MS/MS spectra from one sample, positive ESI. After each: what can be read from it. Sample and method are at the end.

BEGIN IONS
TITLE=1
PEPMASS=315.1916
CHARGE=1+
86.0961 4 C5H12N+
138.1275 26 C9H16N+
150.1276 20 C10H16N+
152.1436 33 C10H18N+
160.0637 5 C9H8N2O+•
168.9946 6
169.1696 18 C10H21N2+
225.1619 22
251.1797 4
269.1863 16 C14H25N2O3+ loss of CH2O2
297.1812 13 C15H25N2O4+ loss of H2O
315.1917 100 C15H27N2O5+ precursor
END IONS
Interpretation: C15H27N2O5+; most likely C15H26N2O5 as [M+H]+. No structure assigned. Retention 0.6 min.

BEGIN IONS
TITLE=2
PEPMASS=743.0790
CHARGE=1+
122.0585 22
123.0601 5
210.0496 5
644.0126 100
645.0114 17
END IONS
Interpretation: Formula C28H16F2N8O15 ([M+H]+), rings plus double bonds: 24. No structure assigned. Retention 1.2 min.

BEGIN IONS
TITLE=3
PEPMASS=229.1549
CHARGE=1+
69.0703 13 C5H9+
70.0660 56 C4H8N+
84.0824 29
84.9605 18
86.0966 83 C5H12N+
115.0545 26 C9H7+
116.0704 100 C5H10NO2+
117.0595 24
130.0666 25
132.0801 51 C9H10N+ loss of C2H11NO3
142.0651 18
144.0808 17 C10H10N+ loss of CH11NO3
158.0904 11
159.0918 31 C10H11N2+ loss of CH10O3
160.0784 8
170.0593 19
175.1194 19
201.0998 10
END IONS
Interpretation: C11H21N2O3+; most likely C11H20N2O3 as [M+H]+. No structure assigned. Class: Carboxylic acids and derivatives. Retention 3.0 min.
Structure candidates for C11H20N2O3 [M+H]+, most likely first: Leucylproline, CC(C)CC(N)C(=O)N1CCCC1C(=O)O: 0.16 | H-Ile-Pro-OH, CCC(C)C(N)C(=O)N1CCCC1C(=O)O: 0.12 | other: 0.72

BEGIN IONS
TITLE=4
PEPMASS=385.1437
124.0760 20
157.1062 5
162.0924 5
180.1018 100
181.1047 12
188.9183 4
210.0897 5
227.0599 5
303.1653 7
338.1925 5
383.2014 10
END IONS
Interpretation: No confident match or formula. Retention 4.1 min.

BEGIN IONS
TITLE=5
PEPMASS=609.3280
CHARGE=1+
86.0969 11 C5H12N+
120.0813 11 C8H10N+
199.1812 12 C11H23N2O+
255.1434 9 C10H23O7+
299.1364 10 C12H19N4O5+
343.1655 24 C19H23N2O4+
344.1760 23 C22H22N3O+
358.1561 10 C22H20N3O2+
359.1598 100 C19H23N2O5+
360.1646 32
465.2259 10 C26H31N3O5+•
466.2318 89
467.2402 48
468.2455 30
485.2507 10
591.3173 27 C33H43N4O6+ loss of H2O
592.3200 15
593.3105 9
END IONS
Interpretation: C33H45N4O7+; most likely C33H44N4O7 as [M+H]+. No structure assigned. Retention 4.3 min.

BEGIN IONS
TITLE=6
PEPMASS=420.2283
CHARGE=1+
130.0650 16 C9H8N+
164.0703 3
166.0867 29 C9H12NO2+
167.0894 4
180.1017 9 C10H14NO2+
235.1232 3
277.1331 4 C18H17N2O+
280.1213 4
295.1446 100 C18H19N2O2+
296.1471 19
297.1525 3
END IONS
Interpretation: Ion formula probably C25H30N3O3+. Retention 5.5 min.

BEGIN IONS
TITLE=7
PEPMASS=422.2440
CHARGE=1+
108.0813 5 C7H10N+
126.0922 3
130.0654 100 C9H8N+
131.0682 13
150.0920 6 C9H12NO+
168.1020 45 C9H14NO2+
169.1043 4
180.1022 31 C10H14NO2+
181.1041 3
275.1749 3
293.1853 5
295.1466 5
END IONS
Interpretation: C25H32N3O3+; most likely C25H31N3O3 as [M+H]+. No structure assigned. Retention 5.5 min.

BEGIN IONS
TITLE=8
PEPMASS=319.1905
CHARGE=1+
119.0865 13 C9H11+
133.0999 12
137.0955 11 C9H13O+
143.0843 10
149.0950 27
159.1163 10 C12H15+
161.0981 10
161.1356 9
165.0913 100 C10H13O2+
166.0966 11
173.1330 15 C13H17+
175.1144 10
177.0923 15
189.0923 15 C12H13O2+
203.1082 41
205.1235 10 C13H17O2+
256.2656 22
273.1889 9
END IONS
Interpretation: Composition C19H27O4+; not identified further. Retention 5.6 min.
Structure candidates for C19H26O4 [M+H]+, most likely first: CC(=O)OCCCCC(C)=CCC1=C(C)C(=O)C(C)=C(C)C1=O: 0.15 | CC(=CCC1=C(C)C(=O)C(C)=C(C)C1=O)CCCCCC(=O)O: 0.03 | other: 0.82

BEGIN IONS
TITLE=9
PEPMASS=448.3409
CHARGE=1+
120.0805 100 C8H10N+
121.0847 18
135.1170 5 C10H15+
165.0882 9
166.0873 91 C9H12NO2+
167.0892 11
END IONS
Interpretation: Composition C27H46NO4+; not identified further. Retention 7.6 min.

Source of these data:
Species: Acinonyx jubatus
Mass spectrometer: maXis
Study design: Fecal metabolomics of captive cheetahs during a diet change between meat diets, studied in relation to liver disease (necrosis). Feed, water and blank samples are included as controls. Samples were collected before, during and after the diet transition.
Material: feces
Health: healthy
Treatment: diet change to new meat diet
Time: Pre-transition
Method: C18 positive ESI maXis
Dataset: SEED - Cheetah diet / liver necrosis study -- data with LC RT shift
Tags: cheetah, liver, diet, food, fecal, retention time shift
